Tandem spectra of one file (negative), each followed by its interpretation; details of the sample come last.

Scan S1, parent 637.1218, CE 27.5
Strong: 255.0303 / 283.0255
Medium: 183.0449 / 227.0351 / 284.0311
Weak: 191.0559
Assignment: No annotation.

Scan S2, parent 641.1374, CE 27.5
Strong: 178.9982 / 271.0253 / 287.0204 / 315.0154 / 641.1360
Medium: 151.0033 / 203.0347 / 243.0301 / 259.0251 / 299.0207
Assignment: Ion C27H29O18-, likely [M-H]- of C27H30O18; structure open. Likely class: Flavonoids. (p = 0.99).

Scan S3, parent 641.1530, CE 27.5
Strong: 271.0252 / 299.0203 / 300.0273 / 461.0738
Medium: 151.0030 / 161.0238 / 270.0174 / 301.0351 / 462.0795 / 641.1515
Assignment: Ion C31H29O15-, likely [M-H]- of C31H30O15; structure open. (p = 0.97).

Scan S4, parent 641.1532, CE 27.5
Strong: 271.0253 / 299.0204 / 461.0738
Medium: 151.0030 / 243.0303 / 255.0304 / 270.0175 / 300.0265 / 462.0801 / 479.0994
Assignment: Ion C31H29O15-, likely [M-H]- of C31H30O15; structure open. (p = 0.97).

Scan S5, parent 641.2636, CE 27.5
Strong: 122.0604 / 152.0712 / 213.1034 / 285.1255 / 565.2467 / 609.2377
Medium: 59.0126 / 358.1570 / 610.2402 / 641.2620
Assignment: Ion formula C35H37N4O8-; adduct and structure open. (p = 1.00).

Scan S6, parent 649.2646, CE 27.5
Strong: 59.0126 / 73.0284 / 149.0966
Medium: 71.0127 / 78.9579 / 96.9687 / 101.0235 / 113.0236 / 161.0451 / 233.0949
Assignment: No annotation.

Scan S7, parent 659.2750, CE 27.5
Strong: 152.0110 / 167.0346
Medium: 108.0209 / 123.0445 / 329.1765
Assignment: Unassigned.

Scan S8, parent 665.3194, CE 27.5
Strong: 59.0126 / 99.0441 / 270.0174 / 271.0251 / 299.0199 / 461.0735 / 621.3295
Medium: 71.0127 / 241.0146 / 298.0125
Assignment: Ion C34H49O13-, likely [M-H]- of C34H50O13; structure open. (p = 0.95).

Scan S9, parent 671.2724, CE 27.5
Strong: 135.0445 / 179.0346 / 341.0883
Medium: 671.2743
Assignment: Ion C35H43O13-, likely [M-H]- of C35H44O13; structure open. (p = 0.94).

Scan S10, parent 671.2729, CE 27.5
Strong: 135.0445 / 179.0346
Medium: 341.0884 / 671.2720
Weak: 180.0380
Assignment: Ion C35H43O13-, likely [M-H]- of C35H44O13; structure open. (p = 0.94).

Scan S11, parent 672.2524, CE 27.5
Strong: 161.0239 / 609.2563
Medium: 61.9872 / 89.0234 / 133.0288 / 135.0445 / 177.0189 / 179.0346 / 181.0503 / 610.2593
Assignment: Not annotated.

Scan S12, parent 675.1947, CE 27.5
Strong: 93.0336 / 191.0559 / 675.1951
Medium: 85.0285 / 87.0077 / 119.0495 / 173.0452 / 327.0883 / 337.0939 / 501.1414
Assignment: Ion C32H35O16-, likely [M-H]- of C32H36O16; structure open. (p = 0.96).
Possible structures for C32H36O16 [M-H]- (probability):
- O=C(OC1CC(O)(C(=O)O)CC(O)C1O)C1C(c2ccc(O)cc2)C(C(=O)OC2CC(O)(C(=O)O)CC(O)C2O)C1c1ccc(O)cc1 (in silico) 0.15
- not listed 0.85

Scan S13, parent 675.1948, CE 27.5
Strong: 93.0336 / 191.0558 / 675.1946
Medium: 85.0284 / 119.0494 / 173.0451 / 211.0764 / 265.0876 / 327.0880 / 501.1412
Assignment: Ion C32H35O16-, likely [M-H]- of C32H36O16; structure open. (p = 0.93).
Possible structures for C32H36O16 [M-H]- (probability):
- O=C(OC1CC(O)(C(=O)O)CC(O)C1O)C1C(c2ccc(O)cc2)C(C(=O)OC2CC(O)(C(=O)O)CC(O)C2O)C1c1ccc(O)cc1 (in silico) 0.15
- not listed 0.85

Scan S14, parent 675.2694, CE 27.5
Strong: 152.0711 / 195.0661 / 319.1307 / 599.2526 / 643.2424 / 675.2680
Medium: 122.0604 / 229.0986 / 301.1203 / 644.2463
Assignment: Ion C35H39N4O10-, likely [M-H]- of C35H40N4O10; structure open. (p = 0.97).
Possible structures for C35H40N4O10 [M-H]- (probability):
- Ep-PxB-3, COC(=O)C1C(=O)c2c([nH]c(Cc3[nH]c(C=O)c(C)c3CCO)c2C)C1c1[nH]c(C=C2NC(=O)C(C(O)CO)=C2C)c(C)c1CCC(=O)O (in silico) 0.18
- not listed 0.82

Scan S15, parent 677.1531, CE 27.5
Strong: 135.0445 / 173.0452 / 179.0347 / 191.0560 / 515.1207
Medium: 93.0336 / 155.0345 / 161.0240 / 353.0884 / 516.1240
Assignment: C34H30O15, seen as [M-H]-. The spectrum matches 3,4,5-tricaffeoylquinic acid, O=C(C=Cc1ccc(O)c(O)c1)OC1CC(O)(C(=O)O)CC(OC(=O)C=Cc2ccc(O)c(O)c2)C1OC(=O)C=Cc1ccc(O)c(O)c1 (MSI level 2).

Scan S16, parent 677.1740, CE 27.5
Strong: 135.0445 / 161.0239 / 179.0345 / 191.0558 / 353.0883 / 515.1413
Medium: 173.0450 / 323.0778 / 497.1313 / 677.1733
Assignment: Ion C31H33O17-, likely [M-H]- of C31H34O17; structure open. Likely class: Organooxygen compounds. (p = 0.97).

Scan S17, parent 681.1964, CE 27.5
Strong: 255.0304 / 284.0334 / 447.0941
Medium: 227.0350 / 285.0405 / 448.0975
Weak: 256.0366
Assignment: No annotation.

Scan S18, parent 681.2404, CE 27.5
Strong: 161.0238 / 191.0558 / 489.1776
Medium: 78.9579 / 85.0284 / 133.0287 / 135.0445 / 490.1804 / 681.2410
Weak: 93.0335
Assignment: Ion formula C32H41O16-; adduct and structure open. (p = 0.99).

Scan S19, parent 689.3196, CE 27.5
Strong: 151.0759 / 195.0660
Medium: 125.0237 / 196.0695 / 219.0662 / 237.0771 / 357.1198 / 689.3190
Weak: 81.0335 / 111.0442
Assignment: No annotation.

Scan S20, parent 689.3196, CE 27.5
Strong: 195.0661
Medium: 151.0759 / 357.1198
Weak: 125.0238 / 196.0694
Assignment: Unassigned.

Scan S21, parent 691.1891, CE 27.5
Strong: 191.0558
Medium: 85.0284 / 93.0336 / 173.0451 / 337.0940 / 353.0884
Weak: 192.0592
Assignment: Ion C32H35O17-, likely [M-H]- of C32H36O17; structure open. (p = 0.95).

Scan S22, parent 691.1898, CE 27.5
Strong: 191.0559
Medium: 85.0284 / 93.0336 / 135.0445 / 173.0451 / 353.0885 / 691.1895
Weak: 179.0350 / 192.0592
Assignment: Ion C32H35O17-, likely [M-H]- of C32H36O17; structure open. Likely class: Organooxygen compounds. (p = 0.94).

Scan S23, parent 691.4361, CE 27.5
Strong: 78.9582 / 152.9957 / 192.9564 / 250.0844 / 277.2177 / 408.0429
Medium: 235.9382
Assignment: phosphatidic acid; PA 18:3_18:3; C39H65O8P; [M-H]-.

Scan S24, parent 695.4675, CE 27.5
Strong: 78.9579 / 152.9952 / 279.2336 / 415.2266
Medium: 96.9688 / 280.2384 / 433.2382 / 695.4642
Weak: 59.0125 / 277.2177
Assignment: Fragments are those of a phosphatidic acid. Mass fits PA 18:2_18:2, C39H69O8P, as [M-H]-.

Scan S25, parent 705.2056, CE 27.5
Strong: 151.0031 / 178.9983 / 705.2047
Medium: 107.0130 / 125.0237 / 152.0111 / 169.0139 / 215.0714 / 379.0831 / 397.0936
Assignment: Ion C33H37O17-, likely [M-H]- of C33H38O17; structure open. (p = 0.91).

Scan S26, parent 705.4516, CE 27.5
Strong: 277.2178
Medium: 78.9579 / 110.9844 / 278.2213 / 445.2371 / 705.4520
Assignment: *OCC(COP(=O)(O)OC)O* with * = 2 chains, 36:6 in total, C40H67O8P, [M-H]- (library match).

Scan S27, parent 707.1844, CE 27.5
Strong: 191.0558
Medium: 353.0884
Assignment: Ion formula C32H35O18-; adduct and structure open. (p = 1.00).
Possible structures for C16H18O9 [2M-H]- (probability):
- Chlorogenic Acid, O=C(C=Cc1ccc(O)c(O)c1)OC1CC(O)(C(=O)O)CC(O)C1O 0.30
- not listed 0.70

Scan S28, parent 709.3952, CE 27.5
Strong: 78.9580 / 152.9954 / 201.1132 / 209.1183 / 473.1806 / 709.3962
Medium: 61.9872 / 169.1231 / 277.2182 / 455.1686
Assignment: Ion formula C34H62O13P-; adduct and structure open. (p = 0.99).

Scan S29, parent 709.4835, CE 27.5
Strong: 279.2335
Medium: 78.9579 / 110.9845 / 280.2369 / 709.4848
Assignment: [M-H]- of *OCC(COP(=O)(O)OC)O* with * = 2 chains, 36:4 in total, C40H71O8P; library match, given at the level the spectrum supports.

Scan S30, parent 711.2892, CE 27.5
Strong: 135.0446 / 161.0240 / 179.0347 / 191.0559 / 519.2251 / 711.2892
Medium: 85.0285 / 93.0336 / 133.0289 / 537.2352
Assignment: Ion formula C34H47O16-; adduct and structure open. (p = 0.90).

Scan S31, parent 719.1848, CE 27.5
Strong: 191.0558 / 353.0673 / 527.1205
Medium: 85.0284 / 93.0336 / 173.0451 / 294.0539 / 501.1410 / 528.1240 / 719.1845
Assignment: Ion formula C33H35O18-; adduct and structure open. (p = 0.93).

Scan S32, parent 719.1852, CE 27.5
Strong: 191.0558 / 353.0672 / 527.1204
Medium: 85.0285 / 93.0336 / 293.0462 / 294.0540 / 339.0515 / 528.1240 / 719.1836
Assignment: Ion formula C33H35O18-; adduct and structure open. (p = 0.93).

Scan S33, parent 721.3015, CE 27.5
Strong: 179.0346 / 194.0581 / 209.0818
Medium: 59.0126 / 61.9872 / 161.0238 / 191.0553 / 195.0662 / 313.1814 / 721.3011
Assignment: No annotation.

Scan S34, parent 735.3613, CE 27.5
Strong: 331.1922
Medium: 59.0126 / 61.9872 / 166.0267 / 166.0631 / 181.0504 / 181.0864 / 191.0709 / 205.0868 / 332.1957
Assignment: No confident match or formula.

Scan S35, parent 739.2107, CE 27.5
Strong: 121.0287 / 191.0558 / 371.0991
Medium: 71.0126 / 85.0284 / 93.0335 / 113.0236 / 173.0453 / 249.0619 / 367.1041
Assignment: Unassigned.

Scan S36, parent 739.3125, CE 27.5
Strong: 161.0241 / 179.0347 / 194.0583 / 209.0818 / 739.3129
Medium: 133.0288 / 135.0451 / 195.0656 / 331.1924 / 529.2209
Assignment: No annotation.

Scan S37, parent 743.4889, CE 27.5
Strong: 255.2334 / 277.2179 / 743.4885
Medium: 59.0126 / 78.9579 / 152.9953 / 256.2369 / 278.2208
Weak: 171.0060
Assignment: phosphatidylglycerol (or its isomer BMP); PG 16:0_18:3; C40H73O10P; [M-H]-.

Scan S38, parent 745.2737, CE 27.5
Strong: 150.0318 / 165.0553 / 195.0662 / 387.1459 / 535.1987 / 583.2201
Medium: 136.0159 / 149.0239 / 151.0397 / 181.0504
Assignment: Ion C37H45O16-, likely [M-H]- of C37H46O16; structure open. Likely class: Lignan glycosides. (p = 0.99).

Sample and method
Organism listed for the study: Solidago canadensis
Mass spectrometer: Q Exactive
Data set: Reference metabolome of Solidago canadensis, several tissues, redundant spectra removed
